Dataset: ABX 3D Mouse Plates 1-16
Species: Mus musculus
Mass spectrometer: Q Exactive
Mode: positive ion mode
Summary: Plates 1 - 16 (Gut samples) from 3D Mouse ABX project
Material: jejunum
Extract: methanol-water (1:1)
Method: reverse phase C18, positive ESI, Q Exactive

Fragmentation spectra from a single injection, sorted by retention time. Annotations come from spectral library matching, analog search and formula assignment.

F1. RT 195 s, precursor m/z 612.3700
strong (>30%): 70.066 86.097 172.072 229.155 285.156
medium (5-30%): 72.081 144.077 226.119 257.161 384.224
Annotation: Ion C28H50N7O8+, likely [M+H]+ of C28H49N7O8; structure open. Confidence 0.97.
Peaks:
  70.066 C4H8N+
  72.081 C4H10N+
  86.097 C5H12N+
  144.077 C5H10N3O2+
  172.072 C6H10N3O3+
  226.119 C10H16N3O3+
  229.155 C11H21N2O3+
  257.161 C11H21N4O3+
  384.224 C17H30N5O5+

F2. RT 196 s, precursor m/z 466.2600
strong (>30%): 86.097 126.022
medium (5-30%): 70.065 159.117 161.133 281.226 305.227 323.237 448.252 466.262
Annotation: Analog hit: taurohyocholic acid | CC(CCC(=O)NCCS(=O)(=O)O)C1CCC2C3C(O)C(O)C4CC(O)CCC4(C)C3CCC12C | [M+H-2H2O]+ | delta -14.0157 | -CH2. (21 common, 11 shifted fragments) That gives C25H40NO5S+. The formula is firmer than the structure.
Peaks:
  126.022 C2H8NO3S+
  159.117 C12H15+
  161.133 C12H17+
  305.227 C23H29+
  323.237 C23H31O+
  448.252 C25H38NO4S+ (H2O lost)
  466.262 precursor

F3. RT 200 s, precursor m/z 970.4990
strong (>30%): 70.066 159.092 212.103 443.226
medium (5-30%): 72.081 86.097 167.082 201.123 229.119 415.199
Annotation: Composition C45H68N11O13+; not identified further. Likely class: Polypeptides. Confidence 0.97.
Peaks:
  70.066 C4H8N+
  72.081 C4H10N+
  86.097 C5H12N+
  159.092 C10H11N2+
  167.082 C8H11N2O2+
  201.123 C9H17N2O3+
  212.103 C9H14N3O3+

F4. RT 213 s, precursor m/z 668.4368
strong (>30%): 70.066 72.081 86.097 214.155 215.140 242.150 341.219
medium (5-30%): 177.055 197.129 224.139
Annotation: Ion C32H58N7O8+, likely [M+H]+ of C32H57N7O8; structure open. Likely class: Carboxylic acids and derivatives. Confidence 0.98.
Peaks:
  70.066 C4H8N+
  72.081 C4H10N+
  86.097 C5H12N+
  177.055 C10H9O3+
  197.129 C10H17N2O2+
  214.155 C10H20N3O2+
  215.140 C10H19N2O3+
  224.139 C11H18N3O2+
  242.150 C11H20N3O3+
  341.219 C16H29N4O4+

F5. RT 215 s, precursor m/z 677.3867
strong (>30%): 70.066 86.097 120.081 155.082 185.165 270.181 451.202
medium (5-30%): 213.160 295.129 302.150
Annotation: Ion C33H53N6O9+, likely [M+H]+ of C33H52N6O9; structure open. Confidence 0.93.
Peaks:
  70.066 C4H8N+
  86.097 C5H12N+
  120.081 C8H10N+
  155.082 C7H11N2O2+
  185.165 C10H21N2O+
  213.160 C11H21N2O2+
  270.181 C13H24N3O3+
  295.129 C14H19N2O5+
  302.150 C16H20N3O3+

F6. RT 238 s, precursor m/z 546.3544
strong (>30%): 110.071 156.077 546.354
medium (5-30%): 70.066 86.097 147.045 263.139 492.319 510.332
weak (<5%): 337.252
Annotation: Ion C30H48N3O6+, likely [M+H]+ of C30H47N3O6; structure open. Likely class: Steroids and steroid derivatives. Confidence 0.96.
Peaks:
  70.066 C4H8N+
  86.097 C5H12N+
  110.071 C5H8N3+
  147.045 C9H7O2+
  156.077 C6H10N3O2+
  263.139 C14H19N2O3+
  337.252 C24H33O+
  510.332 C30H44N3O4+ (2 H2O lost)
  546.354 precursor
Ranked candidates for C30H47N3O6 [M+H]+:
  His-CA, CC(CCC(=O)NC(Cc1cnc[nH]1)C(=O)O)C1CCC2C3C(O)CC4CC(O)CCC4(C)C3CC(O)C12C 0.14
  His-bMCA, CC(CCC(=O)NC(Cc1cnc[nH]1)C(=O)O)C1CCC2C3C(O)C(O)C4CC(O)CCC4(C)C3CCC12C (in silico) 0.08
  none of these 0.78

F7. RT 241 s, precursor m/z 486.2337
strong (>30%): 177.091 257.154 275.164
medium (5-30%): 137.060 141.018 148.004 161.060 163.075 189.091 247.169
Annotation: Ion C23H36NO10+, likely [M+NH4]+ of C23H32O10; structure open. Confidence 0.98.
Peaks:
  137.060 C8H9O2+
  141.018 C6H5O4+
  161.060 C10H9O2+
  163.075 C10H11O2+
  177.091 C11H13O2+
  189.091 C12H13O2+
  247.169 C16H23O2+
  257.154 C17H21O2+
  275.164 C17H23O3+

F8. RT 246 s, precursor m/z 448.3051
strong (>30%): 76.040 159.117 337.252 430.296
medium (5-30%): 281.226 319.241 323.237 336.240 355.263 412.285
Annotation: Composition C26H42NO5+; not identified further. Likely class: Steroids and steroid derivatives. Confidence 1.00.
Peaks:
  76.040 C2H6NO2+
  159.117 C12H15+
  281.226 C21H29+
  319.241 C24H31+
  323.237 C23H31O+
  337.252 C24H33O+
  355.263 C24H35O2+ (C2H7NO3 lost)
  412.285 C26H38NO3+ (2 H2O lost)
  430.296 C26H40NO4+ (H2O lost)

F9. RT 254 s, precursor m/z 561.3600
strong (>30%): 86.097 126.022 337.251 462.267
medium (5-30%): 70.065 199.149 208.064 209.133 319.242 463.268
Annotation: Ion C28H53N2O7S+, likely [M+NH4]+ of C28H49NO7S; structure open. Likely class: Steroids and steroid derivatives. Confidence 0.96.
Peaks:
  70.065 C4H8N+
  86.097 C5H12N+
  126.022 C2H8NO3S+
  199.149 C15H19+
  208.064 C7H14NO4S+
  319.242 C16H35N2O2S+
  462.267 C26H40NO4S+ (C2H13NO3 lost)

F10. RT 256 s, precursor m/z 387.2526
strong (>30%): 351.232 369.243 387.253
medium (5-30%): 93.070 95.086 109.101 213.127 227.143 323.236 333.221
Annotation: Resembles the [M+H-2H2O]+ spectrum of 3alpha,6beta,7beta,12alpha-Tetrahydroxy-5beta-cholan-24-oic Acid (CC(CCC(=O)O)C1CCC2C3C(O)C(O)C4CC(O)CCC4(C)C3CC(O)C12C, m/z 389.2686); the precursor differs by -H2. (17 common, 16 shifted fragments) That gives C24H35O4+. Treat the relationship as a lead only.
Peaks:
  93.070 C7H9+
  95.086 C7H11+
  213.127 C15H17O+
  227.143 C16H19O+
  333.221 C24H29O+ (3 H2O lost)
  351.232 C24H31O2+ (2 H2O lost)
  369.243 C24H33O3+ (H2O lost)
  387.253 precursor

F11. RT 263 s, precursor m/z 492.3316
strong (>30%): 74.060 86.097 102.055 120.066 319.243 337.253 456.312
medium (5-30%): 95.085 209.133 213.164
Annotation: Composition C28H46NO6+; not identified further. Confidence 1.00.
Peaks:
  74.060 C3H8NO+
  86.097 C5H12N+
  95.085 C7H11+
  102.055 C4H8NO2+
  120.066 C4H10NO3+
  209.133 C16H17+
  213.164 C16H21+
  456.312 C28H42NO4+ (2 H2O lost)

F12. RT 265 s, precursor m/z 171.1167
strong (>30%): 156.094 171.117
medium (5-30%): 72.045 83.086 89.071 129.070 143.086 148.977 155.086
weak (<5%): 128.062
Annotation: Composition C13H15+; not identified further. Confidence 0.98.
Peaks:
  83.086 C6H11+ (C7H4 lost)
  128.062 C10H8+•
  129.070 C10H9+ (C3H6 lost)
  143.086 C11H11+ (C2H4 lost)
  155.086 C12H11+ (CH4 lost)
  156.094 C12H12+•
  171.117 precursor

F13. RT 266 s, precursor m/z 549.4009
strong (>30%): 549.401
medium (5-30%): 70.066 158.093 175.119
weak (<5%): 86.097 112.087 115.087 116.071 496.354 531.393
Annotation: Ion C30H53N4O5+, likely [M+H]+ of C30H52N4O5; structure open. Confidence 0.93.
Peaks:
  70.066 C4H8N+
  86.097 C5H12N+
  112.087 C5H10N3+
  115.087 C5H11N2O+
  116.071 C5H10NO2+
  158.093 C6H12N3O2+
  175.119 C6H15N4O2+
  496.354 C30H46N3O3+ (2 H2O + NH3 lost)
  531.393 C30H51N4O4+ (H2O lost)
  549.401 precursor

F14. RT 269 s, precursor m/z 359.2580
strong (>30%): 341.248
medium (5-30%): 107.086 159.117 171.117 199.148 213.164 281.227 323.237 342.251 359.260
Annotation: Level 2: C23H38O5 | [M+H-2H2O]+ | OC1CCC2(C)C(C1)CC(O)C1C2CC(O)C2(C)C(C(C)CC(=O)O)CCC12.
Peaks:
  107.086 C8H11+
  159.117 C12H15+
  171.117 C13H15+
  199.148 C15H19+
  213.164 C16H21+
  281.227 C21H29+ (C2H6O3 lost)
  323.237 C23H31O+ (2 H2O lost)
  341.248 C23H33O2+ (H2O lost)
  359.260 precursor

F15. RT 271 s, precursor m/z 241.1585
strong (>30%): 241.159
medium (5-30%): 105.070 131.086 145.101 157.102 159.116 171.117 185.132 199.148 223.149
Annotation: Composition C17H21O+; not identified further. Confidence 1.00.
Peaks:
  105.070 C8H9+
  131.086 C10H11+
  145.101 C11H13+ (C6H8O lost)
  157.102 C12H13+ (C5H8O lost)
  159.116 C12H15+ (C5H6O lost)
  171.117 C13H15+ (C4H6O lost)
  185.132 C14H17+ (C3H4O lost)
  199.148 C15H19+ (C2H2O lost)
  223.149 C17H19+ (H2O lost)
  241.159 precursor

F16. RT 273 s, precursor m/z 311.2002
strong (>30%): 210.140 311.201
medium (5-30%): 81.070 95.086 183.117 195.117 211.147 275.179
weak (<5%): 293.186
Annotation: Tentative composition C21H27O2+. Confidence 0.77.
Peaks:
  81.070 C6H9+
  95.086 C7H11+
  183.117 C14H15+
  195.117 C15H15+
  210.140 C16H18+•
  275.179 C21H23+ (2 H2O lost)
  311.201 precursor

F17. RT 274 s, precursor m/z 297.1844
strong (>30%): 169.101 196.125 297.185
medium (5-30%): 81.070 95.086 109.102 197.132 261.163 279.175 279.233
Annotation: Composition C20H25O2+; not identified further. Confidence 0.98.
Peaks:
  81.070 C6H9+
  95.086 C7H11+
  109.102 C8H13+
  169.101 C13H13+
  196.125 C15H16+•
  197.132 C15H17+
  261.163 C20H21+ (2 H2O lost)
  279.175 C20H23O+ (H2O lost)
  297.185 precursor

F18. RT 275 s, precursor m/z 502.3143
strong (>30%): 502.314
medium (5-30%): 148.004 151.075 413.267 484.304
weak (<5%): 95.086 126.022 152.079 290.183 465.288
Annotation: Composition C27H45NNaO6+; not identified further. Likely class: Steroids and steroid derivatives. Confidence 0.94.
Peaks:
  95.086 C7H11+
  151.075 C9H11O2+
  413.267 C24H38NaO4+ (C3H7NO2 lost)
  484.304 C27H43NNaO5+ (H2O lost)
  502.314 precursor
Ranked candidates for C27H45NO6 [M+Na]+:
  CCNC(=O)OC1CCC2(C)C(C1)CC(O)C1C2CC(O)C2(C)C(C(C)CCC(=O)O)CCC12 0.07
  Ala-CA, CC(NC(=O)CCC(C)C1CCC2C3C(O)CC4CC(O)CCC4(C)C3CC(O)C12C)C(=O)O 0.06
  CNCC(=O)OC1CCC2(C)C(C1)CC(O)C1C2CC(O)C2(C)C(C(C)CCC(=O)O)CCC12 0.06
  CC(CCC(=O)NCCC(=O)O)C1CCC2C3C(O)CC4CC(O)CCC4(C)C3CC(O)C12C 0.04
  none of these 0.77

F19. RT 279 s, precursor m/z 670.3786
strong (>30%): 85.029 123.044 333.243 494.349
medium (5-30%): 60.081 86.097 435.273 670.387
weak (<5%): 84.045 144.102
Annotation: Ion C34H56NO12+, likely [M+H]+ of C34H55NO12; structure open. Likely class: Fatty Acyls. Confidence 0.93.
Peaks:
  60.081 C3H10N+
  84.045 C4H6NO+
  85.029 C4H5O2+
  86.097 C5H12N+
  123.044 C7H7O2+
  144.102 C7H14NO2+
  333.243 C21H33O3+
  435.273 C25H39O6+
  494.349 C28H48NO6+
  670.387 precursor
Ranked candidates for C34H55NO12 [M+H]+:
  C[N+](C)(C)CC(CC(=O)[O-])OC(=O)CCCCCCCCCCCCCCc1cc(O)cc(OC2OC(C(=O)O)C(O)C(O)C2O)c1 (in silico) 0.22
  none of these 0.78

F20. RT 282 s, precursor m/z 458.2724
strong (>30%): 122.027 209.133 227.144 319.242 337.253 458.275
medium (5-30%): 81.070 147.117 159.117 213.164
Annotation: Tentative composition C27H40NO3S+. Confidence 0.54.
Peaks:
  81.070 C6H9+
  122.027 C3H8NO2S+
  147.117 C11H15+
  159.117 C12H15+
  209.133 C16H17+
  213.164 C16H21+
  227.144 C16H19O+
  319.242 C24H31+
  337.253 C24H33O+
  458.275 precursor

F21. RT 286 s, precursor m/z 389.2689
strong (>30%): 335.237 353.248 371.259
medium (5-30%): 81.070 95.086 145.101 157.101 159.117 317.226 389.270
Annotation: [M+H-2H2O]+ of 3alpha,6beta,7beta,12alpha-Tetrahydroxy-5beta-cholan-24-oic Acid (C24H40O6); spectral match. CC(CCC(=O)O)C1CCC2C3C(O)C(O)C4CC(O)CCC4(C)C3CC(O)C12C. Compound class: Lipids and lipid-like molecules > Steroids and steroid derivatives.
Peaks:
  95.086 C7H11+
  145.101 C11H13+
  157.101 C12H13+
  159.117 C12H15+
  317.226 C24H29+ (H8O4 lost)
  335.237 C24H31O+ (3 H2O lost)
  353.248 C24H33O2+ (2 H2O lost)
  371.259 C24H35O3+ (H2O lost)
  389.270 precursor

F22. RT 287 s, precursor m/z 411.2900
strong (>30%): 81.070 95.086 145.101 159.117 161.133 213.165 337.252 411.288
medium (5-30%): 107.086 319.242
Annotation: Composition C27H39O3+; not identified further. Confidence 1.00.
Peaks:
  81.070 C6H9+
  95.086 C7H11+
  107.086 C8H11+
  145.101 C11H13+
  159.117 C12H15+
  161.133 C12H17+
  213.165 C16H21+
  319.242 C24H31+ (C3H8O3 lost)
  337.252 C24H33O+ (C3H6O2 lost)
  411.288 precursor

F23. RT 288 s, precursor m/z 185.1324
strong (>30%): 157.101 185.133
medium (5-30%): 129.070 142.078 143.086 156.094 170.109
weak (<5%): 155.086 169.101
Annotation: Composition C14H17+; not identified further. Confidence 1.00.
Peaks:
  129.070 C10H9+ (C4H8 lost)
  142.078 C11H10+•
  143.086 C11H11+ (C3H6 lost)
  155.086 C12H11+ (C2H6 lost)
  156.094 C12H12+•
  157.101 C12H13+ (C2H4 lost)
  169.101 C13H13+ (CH4 lost)
  170.109 C13H14+•
  185.133 precursor

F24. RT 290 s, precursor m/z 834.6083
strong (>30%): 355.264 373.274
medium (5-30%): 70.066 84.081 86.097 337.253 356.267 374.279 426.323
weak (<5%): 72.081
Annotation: Formula C24H40O5, ion [2M+NH4]+. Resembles cholic acid (CC(CCC(=O)O)C1CCC2C3C(O)CC4CC(O)CCC4(C)C3CC(O)C12C) but not peak for peak; possibly an isomer. Belongs to Steroids and steroid derivatives.
Peaks:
  337.253 C24H33O+
  355.264 C24H35O2+
  373.274 C24H37O3+
  426.323 C24H44NO5+

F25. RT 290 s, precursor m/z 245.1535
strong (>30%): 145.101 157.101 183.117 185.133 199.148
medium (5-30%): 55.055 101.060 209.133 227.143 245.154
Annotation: Composition C16H21O2+; not identified further. Confidence 0.99.
Peaks:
  55.055 C4H7+
  101.060 C5H9O2+
  145.101 C11H13+
  157.101 C12H13+ (C4H8O2 lost)
  183.117 C14H15+ (C2H6O2 lost)
  185.133 C14H17+ (C2H4O2 lost)
  199.148 C15H19+ (CH2O2 lost)
  209.133 C16H17+ (2 H2O lost)
  227.143 C16H19O+ (H2O lost)
  245.154 precursor

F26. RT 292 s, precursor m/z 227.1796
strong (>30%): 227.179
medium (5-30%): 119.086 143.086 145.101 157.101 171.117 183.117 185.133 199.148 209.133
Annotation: Composition C17H23+; not identified further. Confidence 1.00.
Peaks:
  119.086 C9H11+
  143.086 C11H11+ (C6H12 lost)
  145.101 C11H13+ (C6H10 lost)
  157.101 C12H13+ (C5H10 lost)
  171.117 C13H15+ (C4H8 lost)
  183.117 C14H15+ (C3H8 lost)
  185.133 C14H17+ (C3H6 lost)
  199.148 C15H19+ (C2H4 lost)
  227.179 precursor

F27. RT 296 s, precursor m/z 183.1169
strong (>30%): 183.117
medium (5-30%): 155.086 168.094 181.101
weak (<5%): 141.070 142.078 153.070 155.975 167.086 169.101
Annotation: Composition C14H15+; not identified further. Confidence 1.00. May be an in-source fragment of F26.
Peaks:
  141.070 C11H9+ (C3H6 lost)
  142.078 C11H10+•
  153.070 C12H9+ (C2H6 lost)
  155.086 C12H11+ (C2H4 lost)
  167.086 C13H11+ (CH4 lost)
  168.094 C13H12+•
  169.101 C13H13+ (CH2 lost)
  183.117 precursor

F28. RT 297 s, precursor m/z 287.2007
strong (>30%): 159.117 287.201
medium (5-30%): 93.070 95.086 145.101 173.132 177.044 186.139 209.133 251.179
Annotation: Composition C19H27O2+; not identified further. Confidence 0.98.
Peaks:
  93.070 C7H9+
  95.086 C7H11+
  145.101 C11H13+
  159.117 C12H15+
  173.132 C13H17+
  209.133 C16H17+ (C3H10O2 lost)
  251.179 C19H23+ (2 H2O lost)
  287.201 precursor

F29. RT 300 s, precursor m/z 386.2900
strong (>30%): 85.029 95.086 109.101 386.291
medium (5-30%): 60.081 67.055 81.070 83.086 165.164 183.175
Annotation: CAR 14:1;O, C21H39NO5, [M+H]+; acylcarnitine by its class-specific fragments.
Peaks:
  60.081 C3H10N+
  67.055 C5H7+
  81.070 C6H9+
  83.086 C6H11+
  85.029 C4H5O2+
  95.086 C7H11+
  109.101 C8H13+
  165.164 C12H21+
  183.175 C12H23O+
  386.291 precursor

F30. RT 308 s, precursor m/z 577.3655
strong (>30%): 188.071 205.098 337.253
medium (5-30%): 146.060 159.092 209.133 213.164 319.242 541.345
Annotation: Composition C35H49N2O5+; not identified further. Likely class: Steroids and steroid derivatives. Confidence 1.00.
Peaks:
  146.060 C9H8NO+
  159.092 C10H11N2+
  188.071 C11H10NO2+
  205.098 C11H13N2O2+
  209.133 C16H17+
  213.164 C16H21+
  319.242 C24H31+
  337.253 C24H33O+
  541.345 C35H45N2O3+ (2 H2O lost)
